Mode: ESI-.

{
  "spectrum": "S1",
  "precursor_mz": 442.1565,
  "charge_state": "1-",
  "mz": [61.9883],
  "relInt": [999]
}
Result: Formula only (level 4): ion C16H28NO13-; adduct uncertain. Collision energy 27.5.

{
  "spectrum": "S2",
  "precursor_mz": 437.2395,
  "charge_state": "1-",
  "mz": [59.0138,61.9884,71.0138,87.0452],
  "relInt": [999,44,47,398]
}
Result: The ion is best explained as C20H37O10-. Collision energy 27.5.
Peaks:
87.0452 = C4H7O2-
71.0138 = C3H3O2-
59.0138 = C2H3O2-

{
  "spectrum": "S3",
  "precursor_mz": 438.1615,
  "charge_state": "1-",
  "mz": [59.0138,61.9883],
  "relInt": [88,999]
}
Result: Level 4: C17H28NO12-. Collision energy 27.5.
Peaks:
59.0138 = C2H3O2-

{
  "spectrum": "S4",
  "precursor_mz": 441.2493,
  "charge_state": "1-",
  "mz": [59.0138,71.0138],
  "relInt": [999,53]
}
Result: Ion C23H37O8-, likely [M-H]- of C23H38O8; structure open. Collision energy 27.5.
Peaks:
71.0138 = C3H3O2-
59.0138 = C2H3O2-

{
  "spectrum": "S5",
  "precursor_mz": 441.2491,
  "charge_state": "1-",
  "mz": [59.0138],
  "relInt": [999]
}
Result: Ion C23H37O8-, likely [M-H]- of C23H38O8; structure open. Collision energy 27.5.
Peaks:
59.0138 = C2H3O2-

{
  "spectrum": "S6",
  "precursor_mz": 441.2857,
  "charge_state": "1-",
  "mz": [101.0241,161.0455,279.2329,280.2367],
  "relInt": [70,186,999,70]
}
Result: Ion C24H41O7-, likely [M-H]- of C24H42O7; structure open. Collision energy 27.5.
Peaks:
279.2329 = C18H31O2- loss of C6H10O5
161.0455 = C6H9O5-
101.0241 = C4H5O3-

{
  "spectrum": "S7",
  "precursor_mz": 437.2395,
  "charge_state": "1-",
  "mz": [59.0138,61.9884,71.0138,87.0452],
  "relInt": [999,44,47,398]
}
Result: Formula only (level 4): ion C20H37O10-; adduct uncertain. Collision energy 27.5.
Peaks:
87.0452 = C4H7O2-
71.0138 = C3H3O2-
59.0138 = C2H3O2-

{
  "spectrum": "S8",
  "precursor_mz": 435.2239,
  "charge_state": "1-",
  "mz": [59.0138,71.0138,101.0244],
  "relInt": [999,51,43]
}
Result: Precursor ion composition C20H35O10-; no structure assigned. Collision energy 27.5.
Peaks:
101.0244 = C4H5O3-
71.0138 = C3H3O2-
59.0138 = C2H3O2-

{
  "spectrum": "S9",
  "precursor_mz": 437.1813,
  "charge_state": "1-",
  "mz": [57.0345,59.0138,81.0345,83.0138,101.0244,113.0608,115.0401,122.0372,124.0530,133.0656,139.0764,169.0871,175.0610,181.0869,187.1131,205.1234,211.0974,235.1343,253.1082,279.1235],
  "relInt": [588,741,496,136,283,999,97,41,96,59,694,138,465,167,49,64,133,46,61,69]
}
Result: Ion C22H29O9-, likely [M-H]- of C22H30O9; structure open. Class: Prenol lipids. Collision energy 27.5.
Possible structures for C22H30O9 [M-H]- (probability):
COC(=O)CC(C)(O)CC(=O)OCC1(C)CC(=O)C=C(C)C1(O)C=CC(C)=CC(=O)O, p=0.28
not listed, p=0.72
Peaks:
253.1082 = C13H17O5- loss of C9H12O4
235.1343 = C14H19O3-
211.0974 = C11H15O4-
205.1234 = C13H17O2-
187.1131 = C13H15O-
181.0869 = C10H13O3-
175.0610 = C7H11O5-
169.0871 = C9H13O3-
139.0764 = C8H11O2-
133.0656 = C9H9O-
115.0401 = C5H7O3-
113.0608 = C6H9O2-
101.0244 = C4H5O3-
83.0138 = C4H3O2-
81.0345 = C5H5O-
59.0138 = C2H3O2-
57.0345 = C3H5O-

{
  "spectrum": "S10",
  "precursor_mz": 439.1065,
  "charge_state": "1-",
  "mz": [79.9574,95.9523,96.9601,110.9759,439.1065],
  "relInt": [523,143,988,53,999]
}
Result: Ion C20H23O9S-, likely [M-H]- of C20H24O9S; structure open. Collision energy 27.5.
Possible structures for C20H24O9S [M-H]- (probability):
COc1cc(CC2COC(c3ccc(O)c(OC)c3)C2COS(=O)(=O)O)ccc1O (in silico), p=0.13
COc1cc(C2c3cc(O)c(OC)cc3CC(CO)C2COS(=O)(=O)O)ccc1O, p=0.05
not listed, p=0.82
Peaks:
439.1065 = precursor
110.9759 = CH3O4S-
96.9601 = HO4S-

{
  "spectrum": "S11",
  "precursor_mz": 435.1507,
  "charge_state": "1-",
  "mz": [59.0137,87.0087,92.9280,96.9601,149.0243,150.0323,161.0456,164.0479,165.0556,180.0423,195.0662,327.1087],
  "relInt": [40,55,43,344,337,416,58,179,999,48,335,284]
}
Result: Ion formula C18H27O12-; adduct and structure open. Class: Organooxygen compounds. Collision energy 27.5.
Possible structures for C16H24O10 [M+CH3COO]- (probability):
COc1cc(C(O)C(O)CO)ccc1OC1OC(CO)C(O)C(O)C1O, p=0.18
Guaiacylglycerol 2-glucoside, COc1cc(C(O)C(CO)OC2OC(CO)C(O)C(O)C2O)ccc1O, p=0.08
not listed, p=0.74
Peaks:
327.1087 = C15H19O8- loss of C3H8O4
195.0662 = C10H11O4-
165.0556 = C9H9O3-
164.0479 = C9H8O3-•
161.0456 = C6H9O5-
150.0323 = C8H6O3-•
149.0243 = C8H5O3-
87.0087 = C3H3O3-
59.0137 = C2H3O2-

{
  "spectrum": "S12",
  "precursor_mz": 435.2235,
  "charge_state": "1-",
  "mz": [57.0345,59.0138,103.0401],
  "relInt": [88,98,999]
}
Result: Ion formula C20H35O10-; adduct and structure open. Collision energy 27.5.
Peaks:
103.0401 = C4H7O3-
59.0138 = C2H3O2-
57.0345 = C3H5O-

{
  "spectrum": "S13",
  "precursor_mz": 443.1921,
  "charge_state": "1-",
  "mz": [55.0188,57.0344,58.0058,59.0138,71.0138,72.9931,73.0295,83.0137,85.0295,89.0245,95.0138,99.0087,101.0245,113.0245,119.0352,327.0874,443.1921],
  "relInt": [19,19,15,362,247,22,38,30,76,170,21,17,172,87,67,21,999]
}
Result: Ion C21H31O10-, likely [M-H]- of C21H32O10; structure open. Class: Prenol lipids. Collision energy 27.5.
Possible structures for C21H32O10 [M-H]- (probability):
dihydrophaseic acid 4-O-glucoside, CC(C=CC1(O)C2(C)COC1(C)CC(OC1OC(CO)C(O)C(O)C1O)C2)=CC(=O)O, p=0.16
not listed, p=0.84
Peaks:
443.1921 = precursor
327.0874 = C18H15O6- loss of C3H16O4
119.0352 = C4H7O4-
113.0245 = C5H5O3-
101.0245 = C4H5O3-
99.0087 = C4H3O3-
95.0138 = C5H3O2-
89.0245 = C3H5O3-
85.0295 = C4H5O2-
83.0137 = C4H3O2-
73.0295 = C3H5O2-
72.9931 = C2HO3-
71.0138 = C3H3O2-
59.0138 = C2H3O2-
57.0344 = C3H5O-
55.0188 = C3H3O-

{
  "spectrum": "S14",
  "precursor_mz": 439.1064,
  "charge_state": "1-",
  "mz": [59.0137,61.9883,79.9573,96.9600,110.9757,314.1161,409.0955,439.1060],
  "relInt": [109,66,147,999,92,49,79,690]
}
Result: Ion C20H23O9S-, likely [M-H]- of C20H24O9S; structure open. Collision energy 27.5.
Possible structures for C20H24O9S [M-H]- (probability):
COc1cc(CC2COC(c3ccc(O)c(OC)c3)C2COS(=O)(=O)O)ccc1O (in silico), p=0.13
COc1cc(C2c3cc(O)c(OC)cc3CC(CO)C2COS(=O)(=O)O)ccc1O, p=0.05
not listed, p=0.82
Peaks:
439.1060 = precursor
110.9757 = CH3O4S-
96.9600 = HO4S-
59.0137 = C2H3O2-

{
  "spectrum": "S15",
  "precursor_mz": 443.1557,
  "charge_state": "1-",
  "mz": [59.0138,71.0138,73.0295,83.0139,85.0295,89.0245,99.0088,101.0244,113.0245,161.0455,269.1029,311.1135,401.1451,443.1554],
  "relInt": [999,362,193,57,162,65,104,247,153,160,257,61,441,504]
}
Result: Ion C20H27O11-, likely [M-H]- of C20H28O11; structure open. Class: Organooxygen compounds. Collision energy 27.5.
Peaks:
443.1554 = precursor
161.0455 = C6H9O5-
113.0245 = C5H5O3-
101.0244 = C4H5O3-
99.0088 = C4H3O3-
89.0245 = C3H5O3-
85.0295 = C4H5O2-
83.0139 = C4H3O2-
73.0295 = C3H5O2-
71.0138 = C3H3O2-
59.0138 = C2H3O2-

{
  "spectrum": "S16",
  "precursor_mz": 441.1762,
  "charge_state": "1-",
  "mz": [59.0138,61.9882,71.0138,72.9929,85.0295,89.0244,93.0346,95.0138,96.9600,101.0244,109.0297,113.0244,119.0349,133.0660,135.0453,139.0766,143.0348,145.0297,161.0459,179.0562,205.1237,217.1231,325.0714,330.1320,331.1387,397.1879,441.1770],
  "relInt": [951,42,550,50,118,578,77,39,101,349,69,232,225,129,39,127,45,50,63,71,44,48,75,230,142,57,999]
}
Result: Ion C21H29O10-, likely [M-H]- of C21H30O10; structure open. Class: Prenol lipids. Collision energy 27.5.
Possible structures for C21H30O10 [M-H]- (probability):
CC(C=CC1(O)C(C)=CC(=O)CC1(C)COC1OC(CO)C(O)C(O)C1O)=CC(=O)O, p=0.46
CC(C=CC1(O)C(COC2OC(CO)C(O)C(O)C2O)=CC(=O)CC1(C)C)=CC(=O)O, p=0.11
not listed, p=0.43
Peaks:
441.1770 = precursor
397.1879 = C20H29O8- loss of CO2
330.1320 = C15H22O8-•
217.1231 = C14H17O2-
205.1237 = C13H17O2-
179.0562 = C6H11O6-
161.0459 = C6H9O5-
145.0297 = C9H5O2-
143.0348 = C6H7O4-
139.0766 = C8H11O2-
135.0453 = C8H7O2-
133.0660 = C9H9O-
119.0349 = C4H7O4-
113.0244 = C5H5O3-
109.0297 = C6H5O2-
101.0244 = C4H5O3-
95.0138 = C5H3O2-
93.0346 = C6H5O-
89.0244 = C3H5O3-
85.0295 = C4H5O2-
72.9929 = C2HO3-
71.0138 = C3H3O2-
59.0138 = C2H3O2-

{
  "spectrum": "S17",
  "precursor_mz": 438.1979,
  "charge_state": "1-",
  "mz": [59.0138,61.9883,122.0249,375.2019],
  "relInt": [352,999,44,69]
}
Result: Level 4: C18H32NO11-. Collision energy 27.5.
Peaks:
122.0249 = C6H4NO2-
59.0138 = C2H3O2-

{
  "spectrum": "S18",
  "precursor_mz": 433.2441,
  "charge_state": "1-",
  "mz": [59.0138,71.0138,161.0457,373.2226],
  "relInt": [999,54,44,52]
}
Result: Ion formula C21H37O9-; adduct and structure open. Collision energy 27.5.
Peaks:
161.0457 = C6H9O5-
71.0138 = C3H3O2-
59.0138 = C2H3O2-

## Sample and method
Species named by the depositors: Boehmeria nivea
Instrument: Q Exactive
Title: Reference metabolome of Boehmeria nivea, several tissues, redundant spectra removed
